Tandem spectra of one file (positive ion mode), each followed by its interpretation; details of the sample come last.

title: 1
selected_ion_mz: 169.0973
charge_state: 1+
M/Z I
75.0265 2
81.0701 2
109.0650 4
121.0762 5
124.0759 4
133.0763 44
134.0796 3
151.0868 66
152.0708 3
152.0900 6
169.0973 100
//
Likely formula C8H12N2O2 ([M+H]+, ion C8H13N2O2+). (p = 0.95). Elutes at 0.5 min.
Chance of each structure for C8H12N2O2 [M+H]+: 2-[5-(2-hydroxyethyl)pyrazin-2-yl]ethanol, OCCc1cnc(CCO)cn1 0.30 | 2-[3-(2-hydroxyethyl)pyrazin-2-yl]ethanol, OCCc1nccnc1CCO 0.11 | other 0.59
Fragment ions: m/z 109.0650 C7H9O+ loss of CH4N2O | m/z 121.0762 C7H9N2+ loss of CH4O2 | m/z 124.0759 C7H10NO+ loss of CH3NO | m/z 133.0763 C8H9N2+ loss of 2 H2O | m/z 151.0868 C8H11N2O+ loss of H2O | m/z 152.0708 C8H10NO2+ loss of NH3 | m/z 169.0973 C8H13N2O2+ precursor

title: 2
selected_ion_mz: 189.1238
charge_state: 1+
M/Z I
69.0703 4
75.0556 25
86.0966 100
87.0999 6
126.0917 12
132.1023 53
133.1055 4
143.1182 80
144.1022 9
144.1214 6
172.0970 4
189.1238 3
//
Likely formula C8H16N2O3 ([M+H]+, ion C8H17N2O3+). Likely class: Carboxylic acids and derivatives. (p = 0.95). Elutes at 0.6 min.
Chance of each structure for C8H16N2O3 [M+H]+: Gly-Ile, CCC(C)C(NC(=O)CN)C(=O)O 0.15 | Gly-Leu, CC(C)CC(NC(=O)CN)C(=O)O 0.12 | other 0.73
Fragment ions: m/z 75.0556 C2H7N2O+ loss of C6H10O2 | m/z 86.0966 C5H12N+ loss of C3H5NO3 | m/z 126.0917 C7H12NO+ loss of CH5NO2 | m/z 132.1023 C6H14NO2+ loss of C2H3NO | m/z 143.1182 C7H15N2O+ loss of CH2O2 | m/z 144.1022 C7H14NO2+ loss of CH3NO | m/z 189.1238 C8H17N2O3+ precursor

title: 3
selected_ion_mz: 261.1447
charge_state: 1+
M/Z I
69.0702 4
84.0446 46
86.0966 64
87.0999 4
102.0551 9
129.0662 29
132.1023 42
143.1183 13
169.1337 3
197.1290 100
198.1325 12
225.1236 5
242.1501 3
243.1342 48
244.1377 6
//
Likely formula C11H20N2O5 ([M+H]+, ion C11H21N2O5+). Likely class: Carboxylic acids and derivatives. (p = 0.98). Elutes at 0.6 min.
Chance of each structure for C11H20N2O5 [M+H]+: glutamylisoleucine, CCC(C)C(NC(=O)C(N)CCC(=O)O)C(=O)O 0.43 | Glu-Leu, CC(C)CC(NC(=O)C(N)CCC(=O)O)C(=O)O 0.03 | gamma-Glu-Ile, CCC(C)C(NC(=O)CCC(N)C(=O)O)C(=O)O 0.03 | other 0.51
Fragment ions: m/z 69.0702 C5H9+ loss of C6H12N2O5 | m/z 84.0446 C4H6NO+ loss of C7H15NO4 | m/z 86.0966 C5H12N+ loss of C6H9NO5 | m/z 102.0551 C4H8NO2+ loss of C7H13NO3 | m/z 129.0662 C5H9N2O2+ loss of C6H12O3 | m/z 132.1023 C6H14NO2+ loss of C5H7NO3 | m/z 143.1183 C7H15N2O+ loss of C4H6O4 | m/z 197.1290 C10H17N2O2+ loss of CH2O2 + H2O | m/z 225.1236 C11H17N2O3+ loss of 2 H2O | m/z 243.1342 C11H19N2O4+ loss of H2O

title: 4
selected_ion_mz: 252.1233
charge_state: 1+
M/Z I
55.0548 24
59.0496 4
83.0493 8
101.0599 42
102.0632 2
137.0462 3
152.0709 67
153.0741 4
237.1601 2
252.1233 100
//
Ion formula C13H18NO4+; adduct and structure open. (p = 1.00). Elutes at 0.6 min.
Fragment ions: m/z 55.0548 C4H7+ loss of C9H11NO4 | m/z 59.0496 C3H7O+ loss of C10H11NO3 | m/z 83.0493 C5H7O+ loss of C8H11NO3 | m/z 101.0599 C5H9O2+ loss of C8H9NO2 | m/z 152.0709 C8H10NO2+ loss of C5H8O2 | m/z 252.1233 C13H18NO4+ precursor

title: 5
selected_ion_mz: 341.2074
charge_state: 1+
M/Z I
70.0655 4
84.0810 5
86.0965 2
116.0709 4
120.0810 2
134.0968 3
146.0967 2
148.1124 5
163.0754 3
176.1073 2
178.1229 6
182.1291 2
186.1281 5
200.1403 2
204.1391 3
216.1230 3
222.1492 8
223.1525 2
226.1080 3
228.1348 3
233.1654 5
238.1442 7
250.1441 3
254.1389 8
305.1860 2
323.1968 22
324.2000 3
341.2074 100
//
Likely formula C17H28N2O5 ([M+H]+, ion C17H29N2O5+). (p = 0.83). Elutes at 0.6 min.
Fragment ions: m/z 70.0655 C4H8N+ | m/z 84.0810 C5H10N+ | m/z 86.0965 C5H12N+ | m/z 116.0709 C5H10NO2+ | m/z 120.0810 C8H10N+ | m/z 134.0968 C9H12N+ | m/z 146.0967 C10H12N+ loss of C7H17NO5 | m/z 148.1124 C10H14N+ loss of C7H15NO5 | m/z 163.0754 C10H11O2+ loss of C7H18N2O3 | m/z 176.1073 C11H14NO+ loss of C6H15NO4 | m/z 178.1229 C11H16NO+ loss of C6H13NO4 | m/z 186.1281 C13H16N+ loss of C4H13NO5 | m/z 204.1391 C13H18NO+ loss of C4H11NO4 | m/z 216.1230 C10H18NO4+ loss of C7H11NO | m/z 222.1492 C13H20NO2+ loss of C4H9NO3 | m/z 226.1080 C11H16NO4+ loss of C6H13NO | m/z 233.1654 C14H21N2O+ loss of C3H8O4 | m/z 238.1442 C13H20NO3+ loss of C4H9NO2 | m/z 250.1441 C14H20NO3+ loss of C3H9NO2 | m/z 254.1389 C13H20NO4+ loss of C4H9NO | m/z 305.1860 C17H25N2O3+ loss of 2 H2O | m/z 323.1968 C17H27N2O4+ loss of H2O | m/z 341.2074 C17H29N2O5+ precursor

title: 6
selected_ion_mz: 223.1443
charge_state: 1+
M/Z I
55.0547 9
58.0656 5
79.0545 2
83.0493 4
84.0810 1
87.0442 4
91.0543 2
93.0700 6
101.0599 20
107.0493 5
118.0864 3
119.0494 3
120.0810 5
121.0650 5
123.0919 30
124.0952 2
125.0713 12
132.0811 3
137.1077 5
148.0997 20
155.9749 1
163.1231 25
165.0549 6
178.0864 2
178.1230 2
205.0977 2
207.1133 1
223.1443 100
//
Best ion formula, uncertain: C12H19N2O2+. (p = 0.87). Elutes at 0.7 min.
Fragment ions: m/z 55.0547 C4H7+ loss of C8H12N2O2 | m/z 58.0656 C3H8N+ loss of C9H11NO2 | m/z 79.0545 C6H7+ loss of C6H12N2O2 | m/z 83.0493 C5H7O+ loss of C7H12N2O | m/z 84.0810 C5H10N+ loss of C7H9NO2 | m/z 87.0442 C4H7O2+ loss of C8H12N2 | m/z 91.0543 C7H7+ loss of C5H12N2O2 | m/z 93.0700 C7H9+ loss of C5H10N2O2 | m/z 101.0599 C5H9O2+ loss of C7H10N2 | m/z 107.0493 C7H7O+ loss of C5H12N2O | m/z 118.0864 C5H12NO2+ loss of C7H7N | m/z 119.0494 C8H7O+ loss of C4H12N2O | m/z 120.0810 C8H10N+ loss of C4H9NO2 | m/z 121.0650 C8H9O+ loss of C4H10N2O | m/z 123.0919 C7H11N2+ loss of C5H8O2 | m/z 125.0713 C6H9N2O+ loss of C6H10O | m/z 132.0811 C9H10N+ loss of C3H9NO2 | m/z 137.1077 C8H13N2+ loss of C4H6O2 | m/z 148.0997 C9H12N2+• | m/z 163.1231 C10H15N2+ loss of C2H4O2 | m/z 178.0864 C10H12NO2+ loss of C2H7N | m/z 178.1230 C11H16NO+ loss of CH3NO | m/z 207.1133 C11H15N2O2+ loss of CH4 | m/z 223.1443 C12H19N2O2+ precursor

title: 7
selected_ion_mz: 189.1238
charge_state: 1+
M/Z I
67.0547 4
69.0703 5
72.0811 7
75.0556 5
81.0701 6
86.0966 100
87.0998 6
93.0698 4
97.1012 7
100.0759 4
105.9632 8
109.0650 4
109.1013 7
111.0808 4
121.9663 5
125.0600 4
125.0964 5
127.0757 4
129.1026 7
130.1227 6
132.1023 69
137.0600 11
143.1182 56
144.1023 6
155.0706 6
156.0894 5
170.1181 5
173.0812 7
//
Likely formula C8H16N2O3 ([M+H]+, ion C8H17N2O3+). Likely class: Carboxylic acids and derivatives. (p = 0.95). Elutes at 0.8 min.
Chance of each structure for C8H16N2O3 [M+H]+: Gly-Leu, CC(C)CC(NC(=O)CN)C(=O)O 0.34 | Gly-Ile, CCC(C)C(NC(=O)CN)C(=O)O 0.08 | other 0.58
Fragment ions: m/z 67.0547 C5H7+ loss of C3H10N2O3 | m/z 69.0703 C5H9+ loss of C3H8N2O3 | m/z 72.0811 C4H10N+ loss of C4H7NO3 | m/z 75.0556 C2H7N2O+ loss of C6H10O2 | m/z 81.0701 C6H9+ loss of C2H8N2O3 | m/z 86.0966 C5H12N+ loss of C3H5NO3 | m/z 97.1012 C7H13+ loss of CH4N2O3 | m/z 109.0650 C7H9O+ loss of CH8N2O2 | m/z 127.0757 C7H11O2+ loss of CH6N2O | m/z 129.1026 C6H13N2O+ loss of C2H4O2 | m/z 130.1227 C7H16NO+ loss of CHNO2 | m/z 132.1023 C6H14NO2+ loss of C2H3NO | m/z 143.1182 C7H15N2O+ loss of CH2O2 | m/z 144.1023 C7H14NO2+ loss of CH3NO

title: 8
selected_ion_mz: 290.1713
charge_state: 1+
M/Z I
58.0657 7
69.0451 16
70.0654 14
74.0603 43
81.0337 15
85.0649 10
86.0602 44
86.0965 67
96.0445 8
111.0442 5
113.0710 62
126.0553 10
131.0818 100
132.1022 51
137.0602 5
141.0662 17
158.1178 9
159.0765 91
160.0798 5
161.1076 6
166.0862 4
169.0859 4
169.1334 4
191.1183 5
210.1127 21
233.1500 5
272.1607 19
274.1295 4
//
Likely formula C12H23N3O5 ([M+H]+, ion C12H24N3O5+). (p = 0.98). Elutes at 0.8 min.
Fragment ions: m/z 58.0657 C3H8N+ | m/z 69.0451 C3H5N2+ | m/z 70.0654 C4H8N+ | m/z 74.0603 C3H8NO+ | m/z 81.0337 C5H5O+ | m/z 85.0649 C5H9O+ | m/z 86.0602 C4H8NO+ | m/z 86.0965 C5H12N+ | m/z 96.0445 C5H6NO+ loss of C7H18N2O4 | m/z 111.0442 C6H7O2+ loss of C6H17N3O3 | m/z 113.0710 C5H9N2O+ loss of C7H15NO4 | m/z 126.0553 C6H8NO2+ loss of C6H16N2O3 | m/z 131.0818 C5H11N2O2+ loss of C7H13NO3 | m/z 132.1022 C6H14NO2+ loss of C6H10N2O3 | m/z 137.0602 C8H9O2+ loss of C4H15N3O3 | m/z 141.0662 C6H9N2O2+ loss of C6H15NO3 | m/z 158.1178 C8H16NO2+ loss of C4H8N2O3 | m/z 159.0765 C6H11N2O3+ loss of C6H13NO2 | m/z 161.1076 C10H13N2+ loss of C2H11NO5 | m/z 169.0859 C9H13O3+ loss of C3H11N3O2 | m/z 191.1183 C11H15N2O+ loss of CH9NO4 | m/z 210.1127 C11H16NO3+ loss of CH8N2O2 | m/z 233.1500 C10H21N2O4+ loss of C2H3NO | m/z 272.1607 C12H22N3O4+ loss of H2O

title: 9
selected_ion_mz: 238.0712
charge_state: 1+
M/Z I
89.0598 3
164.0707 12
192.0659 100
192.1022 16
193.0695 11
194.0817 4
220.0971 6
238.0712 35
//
Likely formula C11H11NO5 ([M+H]+, ion C11H12NO5+). (p = 0.95). Elutes at 0.8 min.
Fragment ions: m/z 164.0707 C9H10NO2+ loss of C2H2O3 | m/z 192.0659 C10H10NO3+ loss of CH2O2 | m/z 238.0712 C11H12NO5+ precursor

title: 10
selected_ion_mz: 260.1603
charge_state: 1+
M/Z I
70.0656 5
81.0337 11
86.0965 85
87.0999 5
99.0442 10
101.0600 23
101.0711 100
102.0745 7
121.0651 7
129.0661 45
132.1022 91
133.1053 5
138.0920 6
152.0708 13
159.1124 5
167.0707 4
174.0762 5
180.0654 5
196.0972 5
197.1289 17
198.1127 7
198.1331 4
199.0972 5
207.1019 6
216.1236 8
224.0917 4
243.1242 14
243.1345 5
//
Likely formula C11H21N3O4 ([M+H]+, ion C11H22N3O4+). Likely class: Carboxylic acids and derivatives. (p = 0.95). Elutes at 0.9 min.
Fragment ions: m/z 70.0656 C4H8N+ loss of C7H14N2O4 | m/z 81.0337 C5H5O+ loss of C6H17N3O3 | m/z 86.0965 C5H12N+ loss of C6H10N2O4 | m/z 99.0442 C5H7O2+ loss of C6H15N3O2 | m/z 101.0600 C5H9O2+ loss of C6H13N3O2 | m/z 101.0711 C4H9N2O+ loss of C7H13NO3 | m/z 121.0651 C8H9O+ loss of C3H13N3O3 | m/z 129.0661 C5H9N2O2+ loss of C6H13NO2 | m/z 132.1022 C6H14NO2+ loss of C5H8N2O2 | m/z 138.0920 C8H12NO+ loss of C3H10N2O3 | m/z 152.0708 C8H10NO2+ loss of C3H12N2O2 | m/z 159.1124 C7H15N2O2+ loss of C4H7NO2 | m/z 167.0707 C9H11O3+ loss of C2H11N3O | m/z 174.0762 C7H12NO4+ loss of C4H10N2 | m/z 196.0972 C10H14NO3+ loss of CH8N2O | m/z 197.1289 C10H17N2O2+ loss of CH5NO2 | m/z 198.1127 C10H16NO3+ loss of CH6N2O | m/z 199.0972 C10H15O4+ loss of CH7N3 | m/z 216.1236 C10H18NO4+ loss of CH4N2 | m/z 243.1345 C11H19N2O4+ loss of NH3

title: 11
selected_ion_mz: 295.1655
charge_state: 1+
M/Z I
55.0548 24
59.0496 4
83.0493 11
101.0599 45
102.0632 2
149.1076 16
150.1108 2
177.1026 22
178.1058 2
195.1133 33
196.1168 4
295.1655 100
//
Ion formula C15H23N2O4+; adduct and structure open. (p = 0.95). Elutes at 0.9 min.
Fragment ions: m/z 55.0548 C4H7+ | m/z 59.0496 C3H7O+ | m/z 83.0493 C5H7O+ | m/z 101.0599 C5H9O2+ loss of C10H14N2O2 | m/z 149.1076 C9H13N2+ loss of C6H10O4 | m/z 177.1026 C10H13N2O+ loss of C5H10O3 | m/z 195.1133 C10H15N2O2+ loss of C5H8O2 | m/z 295.1655 C15H23N2O4+ precursor

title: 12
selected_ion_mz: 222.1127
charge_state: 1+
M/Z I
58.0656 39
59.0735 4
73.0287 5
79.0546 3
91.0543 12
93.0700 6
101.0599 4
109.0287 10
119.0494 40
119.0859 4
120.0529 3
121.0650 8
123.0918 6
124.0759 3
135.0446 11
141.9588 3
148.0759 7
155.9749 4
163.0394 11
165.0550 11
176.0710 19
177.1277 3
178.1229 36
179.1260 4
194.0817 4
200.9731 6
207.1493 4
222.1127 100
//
Ion formula C12H16NO3+; adduct and structure open. (p = 1.00). Elutes at 0.9 min.
Fragment ions: m/z 58.0656 C3H8N+ loss of C9H8O3 | m/z 73.0287 C3H5O2+ loss of C9H11NO | m/z 79.0546 C6H7+ loss of C6H9NO3 | m/z 91.0543 C7H7+ loss of C5H9NO3 | m/z 93.0700 C7H9+ loss of C5H7NO3 | m/z 101.0599 C5H9O2+ loss of C7H7NO | m/z 109.0287 C6H5O2+ loss of C6H11NO | m/z 119.0494 C8H7O+ loss of C4H9NO2 | m/z 119.0859 C9H11+ loss of C3H5NO3 | m/z 121.0650 C8H9O+ loss of C4H7NO2 | m/z 124.0759 C7H10NO+ loss of C5H6O2 | m/z 135.0446 C8H7O2+ loss of C4H9NO | m/z 148.0759 C9H10NO+ loss of C3H6O2 | m/z 163.0394 C9H7O3+ loss of C3H9N | m/z 165.0550 C9H9O3+ loss of C3H7N | m/z 176.0710 C10H10NO2+ loss of C2H6O | m/z 178.1229 C11H16NO+ loss of CO2 | m/z 194.0817 C10H12NO3+ loss of C2H4 | m/z 222.1127 C12H16NO3+ precursor

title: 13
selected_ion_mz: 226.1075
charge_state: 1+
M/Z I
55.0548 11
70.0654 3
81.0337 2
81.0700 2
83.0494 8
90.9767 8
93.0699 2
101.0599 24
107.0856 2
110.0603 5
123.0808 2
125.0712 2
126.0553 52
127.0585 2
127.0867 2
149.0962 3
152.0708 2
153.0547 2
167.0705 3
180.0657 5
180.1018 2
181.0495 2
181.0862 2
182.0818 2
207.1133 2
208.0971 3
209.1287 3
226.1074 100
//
Likely formula C11H15NO4 ([M+H]+, ion C11H16NO4+). (p = 0.89). Elutes at 1.0 min.
Chance of each structure for C11H15NO4 [M+H]+: 5-(3-hydroxy-2-methyl-4-oxo-1-pyridinyl)pentanoic acid, Cc1c(O)c(=O)ccn1CCCCC(=O)O 0.25 | Cc1cc(O)cc(=O)n1CCCCC(=O)O (in silico) 0.04 | other 0.71
Fragment ions: m/z 55.0548 C4H7+ loss of C7H9NO4 | m/z 70.0654 C4H8N+ loss of C7H8O4 | m/z 83.0494 C5H7O+ loss of C6H9NO3 | m/z 101.0599 C5H9O2+ loss of C6H7NO2 | m/z 110.0603 C6H8NO+ loss of C5H8O3 | m/z 126.0553 C6H8NO2+ loss of C5H8O2 | m/z 149.0962 C10H13O+ loss of CH3NO3 | m/z 152.0708 C8H10NO2+ loss of C3H6O2 | m/z 167.0705 C9H11O3+ loss of C2H5NO | m/z 180.0657 C9H10NO3+ loss of C2H6O | m/z 181.0495 C9H9O4+ loss of C2H7N | m/z 182.0818 C9H12NO3+ loss of C2H4O | m/z 208.0971 C11H14NO3+ loss of H2O | m/z 226.1074 C11H16NO4+ precursor

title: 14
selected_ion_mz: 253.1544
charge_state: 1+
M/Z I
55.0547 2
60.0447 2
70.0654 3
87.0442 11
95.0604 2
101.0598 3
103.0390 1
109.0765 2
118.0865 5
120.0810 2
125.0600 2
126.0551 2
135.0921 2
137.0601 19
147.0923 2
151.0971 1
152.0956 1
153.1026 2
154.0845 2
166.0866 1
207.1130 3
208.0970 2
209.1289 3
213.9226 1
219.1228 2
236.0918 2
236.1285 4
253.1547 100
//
Best ion formula, uncertain: C13H21N2O3+. (p = 0.58). Elutes at 1.0 min.
Fragment ions: m/z 55.0547 C4H7+ loss of C9H14N2O3 | m/z 60.0447 C2H6NO+ loss of C11H15NO2 | m/z 70.0654 C4H8N+ loss of C9H13NO3 | m/z 87.0442 C4H7O2+ loss of C9H14N2O | m/z 95.0604 C5H7N2+ loss of C8H14O3 | m/z 101.0598 C5H9O2+ loss of C8H12N2O | m/z 103.0390 C4H7O3+ loss of C9H14N2 | m/z 109.0765 C6H9N2+ loss of C7H12O3 | m/z 118.0865 C5H12NO2+ loss of C8H9NO | m/z 120.0810 C8H10N+ loss of C5H11NO3 | m/z 125.0600 C7H9O2+ loss of C6H12N2O | m/z 126.0551 C6H8NO2+ loss of C7H13NO | m/z 135.0921 C8H11N2+ loss of C5H10O3 | m/z 137.0601 C8H9O2+ loss of C5H12N2O | m/z 147.0923 C9H11N2+ loss of C4H10O3 | m/z 153.1026 C8H13N2O+ loss of C5H8O2 | m/z 166.0866 C9H12NO2+ loss of C4H9NO | m/z 207.1130 C11H15N2O2+ loss of C2H6O | m/z 208.0970 C11H14NO3+ loss of C2H7N | m/z 209.1289 C11H17N2O2+ loss of C2H4O | m/z 236.1285 C13H18NO3+ loss of NH3 | m/z 253.1547 C13H21N2O3+ precursor

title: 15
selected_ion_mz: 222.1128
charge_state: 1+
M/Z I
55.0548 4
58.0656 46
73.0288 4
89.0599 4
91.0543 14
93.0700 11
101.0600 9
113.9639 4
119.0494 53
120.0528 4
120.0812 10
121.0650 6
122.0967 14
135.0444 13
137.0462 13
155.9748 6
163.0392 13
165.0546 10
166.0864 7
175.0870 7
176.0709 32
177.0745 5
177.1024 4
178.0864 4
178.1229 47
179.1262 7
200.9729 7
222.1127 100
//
Ion formula C12H16NO3+; adduct and structure open. (p = 1.00). Elutes at 1.1 min.
Fragment ions: m/z 55.0548 C4H7+ loss of C8H9NO3 | m/z 58.0656 C3H8N+ loss of C9H8O3 | m/z 73.0288 C3H5O2+ loss of C9H11NO | m/z 91.0543 C7H7+ loss of C5H9NO3 | m/z 93.0700 C7H9+ loss of C5H7NO3 | m/z 101.0600 C5H9O2+ loss of C7H7NO | m/z 119.0494 C8H7O+ loss of C4H9NO2 | m/z 120.0812 C8H10N+ loss of C4H6O3 | m/z 121.0650 C8H9O+ loss of C4H7NO2 | m/z 122.0967 C8H12N+ loss of C4H4O3 | m/z 135.0444 C8H7O2+ loss of C4H9NO | m/z 163.0392 C9H7O3+ loss of C3H9N | m/z 165.0546 C9H9O3+ loss of C3H7N | m/z 166.0864 C9H12NO2+ loss of C3H4O | m/z 176.0709 C10H10NO2+ loss of C2H6O | m/z 178.0864 C10H12NO2+ loss of C2H4O | m/z 178.1229 C11H16NO+ loss of CO2 | m/z 222.1127 C12H16NO3+ precursor

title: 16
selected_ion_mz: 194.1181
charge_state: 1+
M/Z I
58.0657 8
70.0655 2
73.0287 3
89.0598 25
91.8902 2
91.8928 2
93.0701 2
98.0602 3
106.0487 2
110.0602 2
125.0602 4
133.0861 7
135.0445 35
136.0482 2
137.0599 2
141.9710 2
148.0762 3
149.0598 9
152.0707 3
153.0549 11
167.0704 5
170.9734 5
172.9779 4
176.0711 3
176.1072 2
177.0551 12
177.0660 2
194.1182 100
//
Ion formula C11H16NO2+; adduct and structure open. (p = 0.93). Elutes at 1.2 min.
Chance of each structure for C11H16NO2 [M]+: (4-carboxyphenyl)methyl-trimethylazanium, C[N+](C)(C)Cc1ccc(C(=O)O)cc1 0.10 | other 0.90
Fragment ions: m/z 58.0657 C3H8N+ loss of C8H8O2 | m/z 70.0655 C4H8N+ loss of C7H8O2 | m/z 73.0287 C3H5O2+ loss of C8H11N | m/z 93.0701 C7H9+ loss of C4H7NO2 | m/z 98.0602 C5H8NO+ loss of C6H8O | m/z 110.0602 C6H8NO+ loss of C5H8O | m/z 125.0602 C7H9O2+ loss of C4H7N | m/z 135.0445 C8H7O2+ loss of C3H9N | m/z 137.0599 C8H9O2+ loss of C3H7N | m/z 148.0762 C9H10NO+ loss of C2H6O | m/z 149.0598 C9H9O2+ loss of C2H7N | m/z 152.0707 C8H10NO2+ loss of C3H6 | m/z 176.1072 C11H14NO+ loss of H2O | m/z 194.1182 C11H16NO2+ precursor

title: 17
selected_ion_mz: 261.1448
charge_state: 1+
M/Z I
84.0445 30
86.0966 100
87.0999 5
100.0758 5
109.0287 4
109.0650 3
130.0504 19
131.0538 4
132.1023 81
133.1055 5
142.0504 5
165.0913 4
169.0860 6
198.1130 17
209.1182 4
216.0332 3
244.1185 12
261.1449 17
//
gamma-Glutamylleucine, C11H20N2O5, [M+H]+, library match (level 2). SMILES CC(C)CC(N=C(O)CCC(N)C(=O)O)C(=O)O Stereochemistry is not determined. (Organic acids and derivatives / Carboxylic acids and derivatives). Elutes at 1.3 min.
Fragment ions: m/z 84.0445 C4H6NO+ loss of C7H15NO4 | m/z 86.0966 C5H12N+ loss of C6H9NO5 | m/z 130.0504 C5H8NO3+ loss of C6H13NO2 | m/z 132.1023 C6H14NO2+ loss of C5H7NO3 | m/z 142.0504 C6H8NO3+ loss of C5H13NO2 | m/z 169.0860 C9H13O3+ loss of C2H8N2O2 | m/z 198.1130 C10H16NO3+ loss of CH5NO2 | m/z 244.1185 C11H18NO5+ loss of NH3 | m/z 261.1449 C11H21N2O5+ precursor

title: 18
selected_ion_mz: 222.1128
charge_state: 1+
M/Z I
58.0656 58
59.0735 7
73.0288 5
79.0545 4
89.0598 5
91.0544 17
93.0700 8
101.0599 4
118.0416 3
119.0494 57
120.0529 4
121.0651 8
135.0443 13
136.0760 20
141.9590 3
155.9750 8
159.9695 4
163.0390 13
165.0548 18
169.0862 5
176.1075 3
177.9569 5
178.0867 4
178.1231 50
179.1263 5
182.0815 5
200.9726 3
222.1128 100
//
Ion formula C12H16NO3+; adduct and structure open. (p = 1.00). Elutes at 1.3 min.
Fragment ions: m/z 58.0656 C3H8N+ loss of C9H8O3 | m/z 73.0288 C3H5O2+ loss of C9H11NO | m/z 79.0545 C6H7+ loss of C6H9NO3 | m/z 91.0544 C7H7+ loss of C5H9NO3 | m/z 93.0700 C7H9+ loss of C5H7NO3 | m/z 101.0599 C5H9O2+ loss of C7H7NO | m/z 119.0494 C8H7O+ loss of C4H9NO2 | m/z 121.0651 C8H9O+ loss of C4H7NO2 | m/z 135.0443 C8H7O2+ loss of C4H9NO | m/z 136.0760 C8H10NO+ loss of C4H6O2 | m/z 163.0390 C9H7O3+ loss of C3H9N | m/z 165.0548 C9H9O3+ loss of C3H7N | m/z 169.0862 C9H13O3+ loss of C3H3N | m/z 176.1075 C11H14NO+ loss of CH2O2 | m/z 178.0867 C10H12NO2+ loss of C2H4O | m/z 178.1231 C11H16NO+ loss of CO2 | m/z 182.0815 C9H12NO3+ loss of C3H4 | m/z 222.1128 C12H16NO3+ precursor

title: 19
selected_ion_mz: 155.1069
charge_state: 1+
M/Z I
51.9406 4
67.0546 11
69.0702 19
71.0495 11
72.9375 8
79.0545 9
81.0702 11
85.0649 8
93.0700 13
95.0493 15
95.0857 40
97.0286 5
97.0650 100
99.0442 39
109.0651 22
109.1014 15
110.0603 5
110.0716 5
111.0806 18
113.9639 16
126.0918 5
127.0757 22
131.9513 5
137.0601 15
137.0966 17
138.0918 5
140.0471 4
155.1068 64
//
Ion formula C9H15O2+; adduct and structure open. (p = 1.00). Elutes at 1.4 min.
Fragment ions: m/z 67.0546 C5H7+ loss of C4H8O2 | m/z 69.0702 C5H9+ loss of C4H6O2 | m/z 71.0495 C4H7O+ loss of C5H8O | m/z 79.0545 C6H7+ loss of C3H8O2 | m/z 81.0702 C6H9+ loss of C3H6O2 | m/z 85.0649 C5H9O+ loss of C4H6O | m/z 93.0700 C7H9+ loss of C2H6O2 | m/z 95.0493 C6H7O+ loss of C3H8O | m/z 95.0857 C7H11+ loss of C2H4O2 | m/z 97.0286 C5H5O2+ loss of C4H10 | m/z 97.0650 C6H9O+ loss of C3H6O | m/z 99.0442 C5H7O2+ loss of C4H8 | m/z 109.0651 C7H9O+ loss of C2H6O | m/z 109.1014 C8H13+ loss of CH2O2 | m/z 111.0806 C7H11O+ loss of C2H4O | m/z 127.0757 C7H11O2+ loss of C2H4 | m/z 137.0966 C9H13O+ loss of H2O | m/z 155.1068 C9H15O2+ precursor

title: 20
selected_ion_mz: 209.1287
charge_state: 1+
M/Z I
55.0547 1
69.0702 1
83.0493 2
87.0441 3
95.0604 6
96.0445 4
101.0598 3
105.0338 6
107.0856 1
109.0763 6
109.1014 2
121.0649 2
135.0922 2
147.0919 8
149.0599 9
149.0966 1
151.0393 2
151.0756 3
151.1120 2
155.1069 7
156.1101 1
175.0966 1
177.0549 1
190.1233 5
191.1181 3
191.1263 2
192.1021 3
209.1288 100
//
Best ion formula, uncertain: C11H17N2O2+. (p = 0.85). Elutes at 1.4 min.
Fragment ions: m/z 55.0547 C4H7+ loss of C7H10N2O2 | m/z 69.0702 C5H9+ loss of C6H8N2O2 | m/z 83.0493 C5H7O+ loss of C6H10N2O | m/z 87.0441 C4H7O2+ loss of C7H10N2 | m/z 95.0604 C5H7N2+ loss of C6H10O2 | m/z 96.0445 C5H6NO+ loss of C6H11NO | m/z 101.0598 C5H9O2+ loss of C6H8N2 | m/z 105.0338 C7H5O+ loss of C4H12N2O | m/z 107.0856 C8H11+ loss of C3H6N2O2 | m/z 109.0763 C6H9N2+ loss of C5H8O2 | m/z 109.1014 C8H13+ loss of C3H4N2O2 | m/z 121.0649 C8H9O+ loss of C3H8N2O | m/z 135.0922 C8H11N2+ loss of C3H6O2 | m/z 147.0919 C9H11N2+ loss of C2H6O2 | m/z 149.0599 C9H9O2+ loss of C2H8N2 | m/z 151.0756 C9H11O2+ loss of C2H6N2 | m/z 151.1120 C10H15O+ loss of CH2N2O | m/z 155.1069 C9H15O2+ loss of C2H2N2 | m/z 191.1181 C11H15N2O+ loss of H2O | m/z 192.1021 C11H14NO2+ loss of NH3 | m/z 209.1288 C11H17N2O2+ precursor

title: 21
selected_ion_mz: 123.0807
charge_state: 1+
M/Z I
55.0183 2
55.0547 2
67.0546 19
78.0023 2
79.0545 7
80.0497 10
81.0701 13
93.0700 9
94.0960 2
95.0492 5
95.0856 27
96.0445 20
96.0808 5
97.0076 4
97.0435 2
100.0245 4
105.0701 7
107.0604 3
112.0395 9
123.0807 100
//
Ion formula C8H11O+; adduct and structure open. (p = 0.99). Elutes at 1.4 min.
Fragment ions: m/z 55.0183 C3H3O+ loss of C5H8 | m/z 55.0547 C4H7+ loss of C4H4O | m/z 67.0546 C5H7+ loss of C3H4O | m/z 79.0545 C6H7+ loss of C2H4O | m/z 81.0701 C6H9+ loss of C2H2O | m/z 93.0700 C7H9+ loss of CH2O | m/z 95.0492 C6H7O+ loss of C2H4 | m/z 95.0856 C7H11+ loss of CO | m/z 105.0701 C8H9+ loss of H2O | m/z 123.0807 C8H11O+ precursor

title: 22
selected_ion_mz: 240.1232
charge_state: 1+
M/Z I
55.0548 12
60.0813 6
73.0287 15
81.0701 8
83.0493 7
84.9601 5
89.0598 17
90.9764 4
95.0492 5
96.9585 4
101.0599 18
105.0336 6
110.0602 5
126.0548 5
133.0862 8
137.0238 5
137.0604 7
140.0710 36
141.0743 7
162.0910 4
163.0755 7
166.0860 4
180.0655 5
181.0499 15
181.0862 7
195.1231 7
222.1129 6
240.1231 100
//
Ion formula C12H18NO4+; adduct and structure open. (p = 0.99). Elutes at 1.5 min.
Fragment ions: m/z 55.0548 C4H7+ loss of C8H11NO4 | m/z 60.0813 C3H10N+ loss of C9H8O4 | m/z 73.0287 C3H5O2+ loss of C9H13NO2 | m/z 81.0701 C6H9+ loss of C6H9NO4 | m/z 83.0493 C5H7O+ loss of C7H11NO3 | m/z 89.0598 C4H9O2+ loss of C8H9NO2 | m/z 95.0492 C6H7O+ loss of C6H11NO3 | m/z 101.0599 C5H9O2+ loss of C7H9NO2 | m/z 105.0336 C7H5O+ loss of C5H13NO3 | m/z 110.0602 C6H8NO+ loss of C6H10O3 | m/z 126.0548 C6H8NO2+ loss of C6H10O2 | m/z 133.0862 C6H13O3+ loss of C6H5NO | m/z 137.0238 C7H5O3+ loss of C5H13NO | m/z 137.0604 C8H9O2+ loss of C4H9NO2 | m/z 140.0710 C7H10NO2+ loss of C5H8O2 | m/z 162.0910 C10H12NO+ loss of C2H6O3 | m/z 163.0755 C10H11O2+ loss of C2H7NO2 | m/z 166.0860 C9H12NO2+ loss of C3H6O2 | m/z 180.0655 C9H10NO3+ loss of C3H8O | m/z 181.0499 C9H9O4+ loss of C3H9N | m/z 181.0862 C10H13O3+ loss of C2H5NO | m/z 222.1129 C12H16NO3+ loss of H2O | m/z 240.1231 C12H18NO4+ precursor

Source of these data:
Source: Homo sapiens
Instrument: Q Exactive
Study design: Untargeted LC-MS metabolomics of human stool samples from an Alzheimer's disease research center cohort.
Material: stool
Study: U19 Stanford ADRC Samples
Accession: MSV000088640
